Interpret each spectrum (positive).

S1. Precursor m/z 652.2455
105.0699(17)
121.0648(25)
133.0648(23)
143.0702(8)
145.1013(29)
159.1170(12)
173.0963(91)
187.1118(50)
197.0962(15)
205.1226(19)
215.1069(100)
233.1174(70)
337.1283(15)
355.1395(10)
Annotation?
Likely formula C27H38O17 ([M+NH4]+, ion C27H42NO17+). Confidence 0.80. Eluted at 2.9 min.
Peak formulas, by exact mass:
105.0699 C8H9+
121.0648 C8H9O+
133.0648 C9H9O+
143.0702 C7H11O3+
145.1013 C11H13+
159.1170 C12H15+
173.0963 C12H13O+
187.1118 C13H15O+
197.0962 C14H13O+
205.1226 C13H17O2+
215.1069 C14H15O2+
233.1174 C14H17O3+
337.1283 C17H21O7+
355.1395 C17H23O8+

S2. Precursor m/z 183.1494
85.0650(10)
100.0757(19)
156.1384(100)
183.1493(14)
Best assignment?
Likely formula C10H18N2O ([M+H]+, ion C10H19N2O+). Confidence 0.99. Eluted at 2.9 min.
Peak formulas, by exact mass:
85.0650 C5H9O+ loss of C5H10N2
100.0757 C5H10NO+ loss of C5H9N
156.1384 C9H18NO+ loss of HCN
183.1493 precursor

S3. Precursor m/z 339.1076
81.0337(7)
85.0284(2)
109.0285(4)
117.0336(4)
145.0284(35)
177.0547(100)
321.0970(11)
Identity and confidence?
Composition C16H19O8+; not identified further. Confidence 1.00. Eluted at 2.9 min.
Peak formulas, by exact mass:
81.0337 C5H5O+
117.0336 C8H5O+
145.0284 C9H5O2+
177.0547 C10H9O3+
321.0970 C16H17O7+ loss of H2O

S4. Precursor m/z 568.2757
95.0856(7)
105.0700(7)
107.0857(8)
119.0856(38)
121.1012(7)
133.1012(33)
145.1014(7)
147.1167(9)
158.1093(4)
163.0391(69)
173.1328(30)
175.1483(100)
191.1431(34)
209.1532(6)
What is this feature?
Likely formula C28H38O11 ([M+NH4]+, ion C28H42NO11+). Confidence 0.98. Eluted at 2.9 min.
Possible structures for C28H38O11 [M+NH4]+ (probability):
CC(C=CC1(O)C(C)CC(=O)CC1(C)C)OC1OC(COC(=O)C=Cc2ccc(O)c(O)c2)C(O)C(O)C1O, p=17%
not listed, p=83%
Peak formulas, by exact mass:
95.0856 C7H11+
105.0700 C8H9+
107.0857 C8H11+
119.0856 C9H11+
121.1012 C9H13+
133.1012 C10H13+
145.1014 C11H13+
147.1167 C11H15+
163.0391 C9H7O3+
173.1328 C13H17+
175.1483 C13H19+
191.1431 C13H19O+
209.1532 C13H21O2+

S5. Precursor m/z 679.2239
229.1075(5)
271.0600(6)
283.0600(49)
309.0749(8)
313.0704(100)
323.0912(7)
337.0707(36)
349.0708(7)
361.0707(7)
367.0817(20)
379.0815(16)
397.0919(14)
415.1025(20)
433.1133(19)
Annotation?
Likely formula C32H38O16 ([M+H]+, ion C32H39O16+). Confidence 0.99. Eluted at 2.9 min.
Peak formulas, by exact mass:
229.1075 C11H17O5+
271.0600 C15H11O5+
283.0600 C16H11O5+
309.0749 C18H13O5+
313.0704 C17H13O6+
323.0912 C19H15O5+
337.0707 C19H13O6+
349.0708 C20H13O6+
361.0707 C21H13O6+
367.0817 C20H15O7+
379.0815 C21H15O7+
397.0919 C21H17O8+
415.1025 C21H19O9+
433.1133 C21H21O10+

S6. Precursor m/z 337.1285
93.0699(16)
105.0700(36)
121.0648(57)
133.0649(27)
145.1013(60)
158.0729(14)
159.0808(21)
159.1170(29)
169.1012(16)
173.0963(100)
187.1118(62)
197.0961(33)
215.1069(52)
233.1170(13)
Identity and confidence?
Composition C17H21O7+; not identified further. Confidence 1.00. Eluted at 2.9 min.
Peak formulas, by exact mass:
93.0699 C7H9+
105.0700 C8H9+
121.0648 C8H9O+
133.0649 C9H9O+
145.1013 C11H13+
158.0729 C11H10O+•
159.0808 C11H11O+
159.1170 C12H15+
169.1012 C13H13+
173.0963 C12H13O+
187.1118 C13H15O+
197.0961 C14H13O+
215.1069 C14H15O2+
233.1170 C14H17O3+

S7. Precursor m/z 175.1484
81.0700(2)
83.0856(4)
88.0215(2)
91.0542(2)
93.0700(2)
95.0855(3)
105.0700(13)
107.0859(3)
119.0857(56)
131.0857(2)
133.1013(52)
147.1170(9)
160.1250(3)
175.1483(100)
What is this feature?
Composition C13H19+; not identified further. Confidence 1.00. Eluted at 3.0 min.
Possible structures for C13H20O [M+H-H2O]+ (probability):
2,5,5-trimethyl-1,3,6,7-tetrahydronaphthalen-2-ol, CC1(O)CC=C2C(=CCCC2(C)C)C1, p=12%
CC1=CC2=CC(O)CC(C)(C)C2CC1 (in silico), p=3%
not listed, p=85%
Peak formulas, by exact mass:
81.0700 C6H9+ loss of C7H10
83.0856 C6H11+ loss of C7H8
91.0542 C7H7+ loss of C6H12
95.0855 C7H11+ loss of C6H8
105.0700 C8H9+ loss of C5H10
107.0859 C8H11+ loss of C5H8
119.0857 C9H11+ loss of C4H8
133.1013 C10H13+ loss of C3H6
147.1170 C11H15+ loss of C2H4
175.1483 precursor

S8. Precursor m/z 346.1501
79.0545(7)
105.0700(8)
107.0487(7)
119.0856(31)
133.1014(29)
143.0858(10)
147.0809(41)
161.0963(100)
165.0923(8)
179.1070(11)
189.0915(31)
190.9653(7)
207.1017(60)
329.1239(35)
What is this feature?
Likely formula C15H20O8 ([M+NH4]+, ion C15H24NO8+). Confidence 0.94. Eluted at 3.0 min.
Peak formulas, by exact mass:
79.0545 C6H7+
105.0700 C8H9+
107.0487 C7H7O+
119.0856 C9H11+
133.1014 C10H13+
143.0858 C11H11+
147.0809 C10H11O+
161.0963 C11H13O+
179.1070 C11H15O2+
189.0915 C12H13O2+
207.1017 C12H15O3+
329.1239 C15H21O8+ loss of NH3

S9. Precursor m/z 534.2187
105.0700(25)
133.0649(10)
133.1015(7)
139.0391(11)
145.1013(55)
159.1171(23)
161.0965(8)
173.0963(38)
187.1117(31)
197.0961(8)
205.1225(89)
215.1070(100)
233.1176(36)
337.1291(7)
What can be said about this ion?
Likely formula C23H32O13 ([M+NH4]+, ion C23H36NO13+). Confidence 0.97. Eluted at 3.0 min.
Peak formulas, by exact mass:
105.0700 C8H9+
133.0649 C9H9O+
133.1015 C10H13+
139.0391 C7H7O3+
145.1013 C11H13+
159.1171 C12H15+
161.0965 C11H13O+
173.0963 C12H13O+
187.1117 C13H15O+
197.0961 C14H13O+
205.1225 C13H17O2+
215.1070 C14H15O2+
233.1176 C14H17O3+
337.1291 C17H21O7+

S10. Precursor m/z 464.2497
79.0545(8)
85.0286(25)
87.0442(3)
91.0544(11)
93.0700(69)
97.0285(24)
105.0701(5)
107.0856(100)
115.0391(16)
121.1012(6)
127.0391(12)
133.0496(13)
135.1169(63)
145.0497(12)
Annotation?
C21H34O10, [M+NH4]+: CC1(C)C2CC=C(COC3OC(COC4OCC(O)(CO)C4O)C(O)C(O)C3O)C1C2 or an isomer (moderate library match). Could also be [(1S,5R)-6,6-Dimethylbicyclo[3.1.1]hept-2-en-2-yl]methyl 6-O-alpha-L-arabinopyranosyl-beta-D-glucopyranoside (CC1(C)C2CC=C(COC3OC(COC4OCC(O)C(O)C4O)C(O)C(O)C3O)C1C2). Eluted at 3.1 min.
Peak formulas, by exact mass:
79.0545 C6H7+
85.0286 C4H5O2+
87.0442 C4H7O2+
91.0544 C7H7+
93.0700 C7H9+
97.0285 C5H5O2+
105.0701 C8H9+
107.0856 C8H11+
115.0391 C5H7O3+
127.0391 C6H7O3+
133.0496 C5H9O4+
135.1169 C10H15+
145.0497 C6H9O4+

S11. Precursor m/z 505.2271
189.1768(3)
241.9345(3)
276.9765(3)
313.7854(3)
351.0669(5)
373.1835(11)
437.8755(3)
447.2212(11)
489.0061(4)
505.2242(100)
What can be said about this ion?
Unassigned. Eluted at 3.1 min.

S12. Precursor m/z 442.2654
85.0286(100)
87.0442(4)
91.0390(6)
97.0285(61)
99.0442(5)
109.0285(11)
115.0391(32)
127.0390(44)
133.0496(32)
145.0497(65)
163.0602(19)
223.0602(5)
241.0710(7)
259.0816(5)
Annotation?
2-octoxy-6-[[(2S,3R,4S,5R)-3,4,5-trihydroxyoxan-2-yl]oxymethyl]oxane-3,4,5-triol, C19H36O10, [M+NH4]+, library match (level 2). SMILES CCCCCCCCOC1OC(COC2OCC(O)C(O)C2O)C(O)C(O)C1O Isomers are not excluded. Eluted at 3.1 min.
Peak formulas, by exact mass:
85.0286 C4H5O2+
87.0442 C4H7O2+
91.0390 C3H7O3+
97.0285 C5H5O2+
99.0442 C5H7O2+
109.0285 C6H5O2+
115.0391 C5H7O3+
127.0390 C6H7O3+
133.0496 C5H9O4+
145.0497 C6H9O4+
163.0602 C6H11O5+
223.0602 C11H11O5+
241.0710 C11H13O6+

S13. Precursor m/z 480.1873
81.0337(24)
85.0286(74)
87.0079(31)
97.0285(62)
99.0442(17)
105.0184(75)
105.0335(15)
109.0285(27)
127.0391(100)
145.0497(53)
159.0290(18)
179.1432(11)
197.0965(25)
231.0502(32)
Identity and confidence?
Likely formula C23H26O10 ([M+NH4]+, ion C23H30NO10+). Confidence 0.97. Eluted at 3.1 min.
Possible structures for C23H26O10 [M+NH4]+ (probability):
O=C(O)CC(=O)OCC1OC(OC(c2ccccc2)C(O)c2ccccc2)C(O)C(O)C1O (in silico), p=16%
not listed, p=84%
Peak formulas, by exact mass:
81.0337 C5H5O+
85.0286 C4H5O2+
87.0079 C3H3O3+
97.0285 C5H5O2+
99.0442 C5H7O2+
105.0184 C3H5O4+
105.0335 C7H5O+
109.0285 C6H5O2+
127.0391 C6H7O3+
145.0497 C6H9O4+
159.0290 C6H7O5+
179.1432 C12H19O+
197.0965 C14H13O+
231.0502 C9H11O7+

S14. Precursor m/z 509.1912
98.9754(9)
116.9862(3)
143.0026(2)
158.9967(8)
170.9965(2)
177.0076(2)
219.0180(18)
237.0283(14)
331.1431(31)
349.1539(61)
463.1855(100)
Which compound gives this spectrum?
Unknown. Eluted at 3.1 min.

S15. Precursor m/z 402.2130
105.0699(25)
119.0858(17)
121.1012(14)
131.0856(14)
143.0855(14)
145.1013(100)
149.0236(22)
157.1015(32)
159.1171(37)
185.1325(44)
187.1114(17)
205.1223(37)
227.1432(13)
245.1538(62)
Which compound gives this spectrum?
Likely formula C19H28O8 ([M+NH4]+, ion C19H32NO8+). Confidence 0.97. Eluted at 3.1 min.
Peak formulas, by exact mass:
105.0699 C8H9+
119.0858 C9H11+
121.1012 C9H13+
131.0856 C10H11+
143.0855 C11H11+
145.1013 C11H13+
149.0236 C8H5O3+
157.1015 C12H13+
159.1171 C12H15+
185.1325 C14H17+
187.1114 C13H15O+
205.1223 C13H17O2+
227.1432 C16H19O+
245.1538 C16H21O2+

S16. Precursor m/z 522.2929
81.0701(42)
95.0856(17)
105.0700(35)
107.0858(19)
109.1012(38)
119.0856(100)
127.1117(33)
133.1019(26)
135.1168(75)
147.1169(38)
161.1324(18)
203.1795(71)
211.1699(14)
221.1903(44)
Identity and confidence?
Likely formula C24H40O11 ([M+NH4]+, ion C24H44NO11+). Confidence 0.94. Eluted at 3.2 min.
Peak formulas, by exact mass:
81.0701 C6H9+
95.0856 C7H11+
105.0700 C8H9+
107.0858 C8H11+
109.1012 C8H13+
119.0856 C9H11+
127.1117 C8H15O+
133.1019 C10H13+
135.1168 C10H15+
147.1169 C11H15+
161.1324 C12H17+
203.1795 C15H23+
211.1699 C13H23O2+
221.1903 C15H25O+

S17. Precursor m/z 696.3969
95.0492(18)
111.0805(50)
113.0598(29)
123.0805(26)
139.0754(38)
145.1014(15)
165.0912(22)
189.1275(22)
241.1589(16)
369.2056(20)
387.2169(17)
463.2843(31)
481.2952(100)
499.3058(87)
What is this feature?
Formula C36H54O12, ion [M+NH4]+. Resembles arvenin III (CC(C)(O)C=CC(=O)C(C)(O)C1C(O)CC2(C)C3CC=C4C(CC(OC5OC(CO)C(O)C(O)C5O)C(=O)C4(C)C)C3(C)C(=O)CC12C) but not peak for peak; possibly an isomer. Eluted at 3.2 min.
Peak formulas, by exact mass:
95.0492 C6H7O+
111.0805 C7H11O+
113.0598 C6H9O2+
123.0805 C8H11O+
139.0754 C8H11O2+
145.1014 C11H13+
189.1275 C13H17O+
241.1589 C17H21O+
369.2056 C23H29O4+
387.2169 C23H31O5+
499.3058 C30H43O6+

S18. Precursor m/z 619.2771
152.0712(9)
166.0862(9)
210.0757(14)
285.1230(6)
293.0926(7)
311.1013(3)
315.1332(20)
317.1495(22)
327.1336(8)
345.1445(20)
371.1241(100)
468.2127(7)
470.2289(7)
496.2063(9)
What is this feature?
No confident match or formula. Eluted at 3.3 min.

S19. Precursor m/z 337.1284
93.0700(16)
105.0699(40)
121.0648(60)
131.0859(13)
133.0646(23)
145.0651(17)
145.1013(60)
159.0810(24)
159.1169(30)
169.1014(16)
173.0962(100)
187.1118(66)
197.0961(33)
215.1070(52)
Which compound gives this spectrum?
Composition C17H21O7+; not identified further. Confidence 1.00. Eluted at 3.3 min.
Peak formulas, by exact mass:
93.0700 C7H9+
105.0699 C8H9+
121.0648 C8H9O+
131.0859 C10H11+
133.0646 C9H9O+
145.0651 C10H9O+
145.1013 C11H13+
159.0810 C11H11O+
159.1169 C12H15+
169.1014 C13H13+
173.0962 C12H13O+
187.1118 C13H15O+
197.0961 C14H13O+
215.1070 C14H15O2+

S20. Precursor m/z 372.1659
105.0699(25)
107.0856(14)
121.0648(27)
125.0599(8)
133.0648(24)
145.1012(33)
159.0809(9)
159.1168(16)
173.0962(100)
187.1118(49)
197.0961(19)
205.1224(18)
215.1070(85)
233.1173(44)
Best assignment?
Likely formula C17H22O8 ([M+NH4]+, ion C17H26NO8+). Confidence 0.97. Eluted at 3.4 min.
Peak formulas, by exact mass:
105.0699 C8H9+
107.0856 C8H11+
121.0648 C8H9O+
125.0599 C7H9O2+
133.0648 C9H9O+
145.1012 C11H13+
159.0809 C11H11O+
159.1168 C12H15+
173.0962 C12H13O+
187.1118 C13H15O+
197.0961 C14H13O+
205.1224 C13H17O2+
215.1070 C14H15O2+
233.1173 C14H17O3+

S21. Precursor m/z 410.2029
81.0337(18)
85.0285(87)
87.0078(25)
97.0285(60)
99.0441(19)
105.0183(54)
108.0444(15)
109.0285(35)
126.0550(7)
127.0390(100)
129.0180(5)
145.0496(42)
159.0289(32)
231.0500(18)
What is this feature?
Likely formula C17H28O10 ([M+NH4]+, ion C17H32NO10+). Confidence 0.91. Eluted at 3.4 min.
Possible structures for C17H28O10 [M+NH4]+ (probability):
CCCCCCCC(=O)OC1OC(COC(=O)CC(=O)O)C(O)C(O)C1O (in silico), p=19%
not listed, p=81%
Peak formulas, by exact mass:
81.0337 C5H5O+
85.0285 C4H5O2+
87.0078 C3H3O3+
97.0285 C5H5O2+
99.0441 C5H7O2+
105.0183 C3H5O4+
109.0285 C6H5O2+
127.0390 C6H7O3+
129.0180 C5H5O4+
145.0496 C6H9O4+
159.0289 C6H7O5+

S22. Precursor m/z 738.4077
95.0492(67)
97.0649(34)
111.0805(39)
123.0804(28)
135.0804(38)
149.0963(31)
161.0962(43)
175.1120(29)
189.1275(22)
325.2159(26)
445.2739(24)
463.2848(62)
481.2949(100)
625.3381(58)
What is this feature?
Formula C38H56O13, ion [M+NH4]+. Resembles Cucurbitacin B 2-O-beta-D-glucoside (CC(=O)OC(C)(C)C=CC(=O)C(C)(O)C1C(O)CC2(C)C3CC=C4C(CC(OC5OC(CO)C(O)C(O)C5O)C(=O)C4(C)C)C3(C)C(=O)CC12C) but not peak for peak; possibly an isomer. Eluted at 3.5 min.
Peak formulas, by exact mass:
95.0492 C6H7O+
97.0649 C6H9O+
111.0805 C7H11O+
123.0804 C8H11O+
135.0804 C9H11O+
149.0963 C10H13O+
161.0962 C11H13O+
175.1120 C12H15O+
189.1275 C13H17O+
325.2159 C22H29O2+
481.2949 C30H41O5+

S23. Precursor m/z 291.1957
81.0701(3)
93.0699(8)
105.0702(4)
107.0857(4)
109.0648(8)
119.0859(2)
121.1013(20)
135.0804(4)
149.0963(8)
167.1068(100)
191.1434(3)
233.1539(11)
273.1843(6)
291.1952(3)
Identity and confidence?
Composition C18H27O3+; not identified further. Confidence 1.00. Eluted at 3.5 min.
Peak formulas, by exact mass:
93.0699 C7H9+
107.0857 C8H11+
109.0648 C7H9O+
121.1013 C9H13+
149.0963 C10H13O+
167.1068 C10H15O2+
233.1539 C15H21O2+ loss of C3H6O
273.1843 C18H25O2+ loss of H2O
291.1952 precursor

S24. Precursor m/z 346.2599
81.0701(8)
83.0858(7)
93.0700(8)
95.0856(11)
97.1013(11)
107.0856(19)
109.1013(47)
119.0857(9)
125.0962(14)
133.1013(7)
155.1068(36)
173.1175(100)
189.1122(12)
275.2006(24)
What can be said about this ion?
Likely formula C18H32O5 ([M+NH4]+, ion C18H36NO5+). Confidence 0.97. Eluted at 3.5 min.
Peak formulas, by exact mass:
81.0701 C6H9+
83.0858 C6H11+
93.0700 C7H9+
95.0856 C7H11+
97.1013 C7H13+
107.0856 C8H11+
109.1013 C8H13+
119.0857 C9H11+
125.0962 C8H13O+
133.1013 C10H13+
155.1068 C9H15O2+
173.1175 C9H17O3+
189.1122 C9H17O4+
275.2006 C18H27O2+ loss of H9NO3

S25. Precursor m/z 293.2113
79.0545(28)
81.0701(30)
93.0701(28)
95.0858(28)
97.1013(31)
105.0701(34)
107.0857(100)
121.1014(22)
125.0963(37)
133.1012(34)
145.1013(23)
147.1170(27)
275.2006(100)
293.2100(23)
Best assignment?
Composition C18H29O3+; not identified further. Confidence 0.99. Eluted at 3.5 min.
Peak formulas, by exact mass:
79.0545 C6H7+
81.0701 C6H9+
93.0701 C7H9+
95.0858 C7H11+
97.1013 C7H13+
105.0701 C8H9+
107.0857 C8H11+
121.1014 C9H13+
125.0963 C8H13O+
133.1012 C10H13+
145.1013 C11H13+
147.1170 C11H15+
275.2006 C18H27O2+ loss of H2O
293.2100 precursor

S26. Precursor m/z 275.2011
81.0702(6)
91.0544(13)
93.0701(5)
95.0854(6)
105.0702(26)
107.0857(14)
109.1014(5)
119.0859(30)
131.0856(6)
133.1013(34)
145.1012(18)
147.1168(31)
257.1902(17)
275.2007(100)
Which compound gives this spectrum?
Composition C18H27O2+; not identified further. Confidence 1.00. Eluted at 3.5 min.
Peak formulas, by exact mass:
81.0702 C6H9+
91.0544 C7H7+
93.0701 C7H9+
95.0854 C7H11+
105.0702 C8H9+
107.0857 C8H11+
109.1014 C8H13+
119.0859 C9H11+
131.0856 C10H11+
133.1013 C10H13+
145.1012 C11H13+
147.1168 C11H15+
257.1902 C18H25O+ loss of H2O
275.2007 precursor

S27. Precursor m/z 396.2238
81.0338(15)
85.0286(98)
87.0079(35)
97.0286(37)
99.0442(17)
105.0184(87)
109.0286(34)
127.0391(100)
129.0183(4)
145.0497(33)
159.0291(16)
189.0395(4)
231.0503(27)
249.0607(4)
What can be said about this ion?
Likely formula C17H30O9 ([M+NH4]+, ion C17H34NO9+). Likely class: Fatty Acyls. Confidence 1.00. Eluted at 3.6 min.
Possible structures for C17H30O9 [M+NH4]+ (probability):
CCCCCCCCOC1OC(COC(=O)CC(=O)O)C(O)C(O)C1O (in silico), p=17%
not listed, p=83%
Peak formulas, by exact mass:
81.0338 C5H5O+
85.0286 C4H5O2+
87.0079 C3H3O3+
97.0286 C5H5O2+
99.0442 C5H7O2+
105.0184 C3H5O4+
109.0286 C6H5O2+
127.0391 C6H7O3+
145.0497 C6H9O4+
159.0291 C6H7O5+
189.0395 C7H9O6+

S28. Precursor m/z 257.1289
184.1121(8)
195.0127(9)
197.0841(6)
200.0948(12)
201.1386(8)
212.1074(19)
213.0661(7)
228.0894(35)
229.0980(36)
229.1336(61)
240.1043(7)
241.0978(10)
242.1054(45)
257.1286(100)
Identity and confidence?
Composition C15H17N2O2+; not identified further. Confidence 1.00. Eluted at 3.6 min.
Peak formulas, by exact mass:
184.1121 C13H14N+ loss of C2H3NO2
200.0948 C12H12N2O+•
201.1386 C13H17N2+ loss of C2O2
212.1074 C14H14NO+ loss of CH3NO
213.0661 C12H9N2O2+ loss of C3H8
228.0894 C13H12N2O2+•
229.0980 C13H13N2O2+ loss of C2H4
229.1336 C14H17N2O+ loss of CO
241.0978 C14H13N2O2+ loss of CH4
242.1054 C14H14N2O2+•
257.1286 precursor

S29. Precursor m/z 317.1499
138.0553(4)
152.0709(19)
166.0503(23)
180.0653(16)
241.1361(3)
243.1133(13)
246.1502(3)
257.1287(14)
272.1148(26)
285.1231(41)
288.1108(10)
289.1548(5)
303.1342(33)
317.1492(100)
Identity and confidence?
Likely formula C17H20N2O4 ([M+H]+, ion C17H21N2O4+). Confidence 0.73. Eluted at 3.7 min.
Peak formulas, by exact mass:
138.0553 C7H8NO2+
152.0709 C8H10NO2+
166.0503 C8H8NO3+
180.0653 C9H10NO3+
243.1133 C14H15N2O2+ loss of C3H6O2
257.1287 C15H17N2O2+ loss of C2H4O2
272.1148 C15H16N2O3+•
285.1231 C16H17N2O3+ loss of CH4O
288.1108 C15H16N2O4+•
289.1548 C16H21N2O3+ loss of CO
303.1342 C16H19N2O4+ loss of CH2
317.1492 precursor

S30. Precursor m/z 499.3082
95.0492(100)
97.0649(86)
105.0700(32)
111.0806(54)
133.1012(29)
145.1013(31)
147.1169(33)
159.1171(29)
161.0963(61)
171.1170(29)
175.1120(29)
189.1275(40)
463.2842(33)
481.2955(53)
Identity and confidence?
Composition C30H43O6+; not identified further. Likely class: Steroids and steroid derivatives. Confidence 1.00. Eluted at 3.7 min.
Peak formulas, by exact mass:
95.0492 C6H7O+
97.0649 C6H9O+
105.0700 C8H9+
111.0806 C7H11O+
133.1012 C10H13+
145.1013 C11H13+
147.1169 C11H15+
159.1171 C12H15+
161.0963 C11H13O+
171.1170 C13H15+
175.1120 C12H15O+
189.1275 C13H17O+
463.2842 C30H39O4+ loss of 2 H2O
481.2955 C30H41O5+ loss of H2O

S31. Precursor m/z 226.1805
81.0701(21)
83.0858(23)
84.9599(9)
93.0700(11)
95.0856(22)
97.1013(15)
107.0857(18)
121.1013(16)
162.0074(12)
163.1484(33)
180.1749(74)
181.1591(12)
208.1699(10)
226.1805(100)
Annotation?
Level 3: related to the [M+H-H2O]+ ion of Brassylic acid, O=C(O)CCCCCCCCCCCC(=O)O, with +HN -O (-0.9840 Da). (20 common, 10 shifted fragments) That gives C13H24NO2+. Treat the relationship as a lead only. Eluted at 3.7 min.
Peak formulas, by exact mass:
81.0701 C6H9+
83.0858 C6H11+
93.0700 C7H9+
95.0856 C7H11+
97.1013 C7H13+
107.0857 C8H11+
121.1013 C9H13+
163.1484 C12H19+ loss of CH5NO2
180.1749 C12H22N+ loss of CH2O2
181.1591 C12H21O+ loss of CH3NO
208.1699 C13H22NO+ loss of H2O
226.1805 precursor

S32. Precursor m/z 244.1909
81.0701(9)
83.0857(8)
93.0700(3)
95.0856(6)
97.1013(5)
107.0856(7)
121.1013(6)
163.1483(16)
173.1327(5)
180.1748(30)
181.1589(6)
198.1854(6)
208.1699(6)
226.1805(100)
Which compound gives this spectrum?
Likely formula C13H25NO3 ([M+H]+, ion C13H26NO3+). Confidence 0.99. Eluted at 3.7 min.
Possible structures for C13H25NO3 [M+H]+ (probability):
13-amino-13-oxotridecanoic acid, NC(=O)CCCCCCCCCCCC(=O)O (in silico), p=21%
not listed, p=79%
Peak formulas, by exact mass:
81.0701 C6H9+
83.0857 C6H11+
95.0856 C7H11+
97.1013 C7H13+
107.0856 C8H11+
121.1013 C9H13+
163.1483 C12H19+ loss of CH7NO3
173.1327 C13H17+ loss of H9NO3
180.1748 C12H22N+ loss of CH2O2 + H2O
181.1589 C12H21O+ loss of CH5NO2
198.1854 C12H24NO+ loss of CH2O2
208.1699 C13H22NO+ loss of 2 H2O
226.1805 C13H24NO2+ loss of H2O

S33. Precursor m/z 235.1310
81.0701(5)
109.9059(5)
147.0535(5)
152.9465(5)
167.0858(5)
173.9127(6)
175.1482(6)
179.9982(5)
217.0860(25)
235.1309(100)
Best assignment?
Unknown. Eluted at 3.8 min.

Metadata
Sample origin: Cucumis melo (melon)
MS platform: Q Exactive
Material: leaves
Time: 5 days
Treatment: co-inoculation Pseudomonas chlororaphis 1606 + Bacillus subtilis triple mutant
Project: bacterized leaves
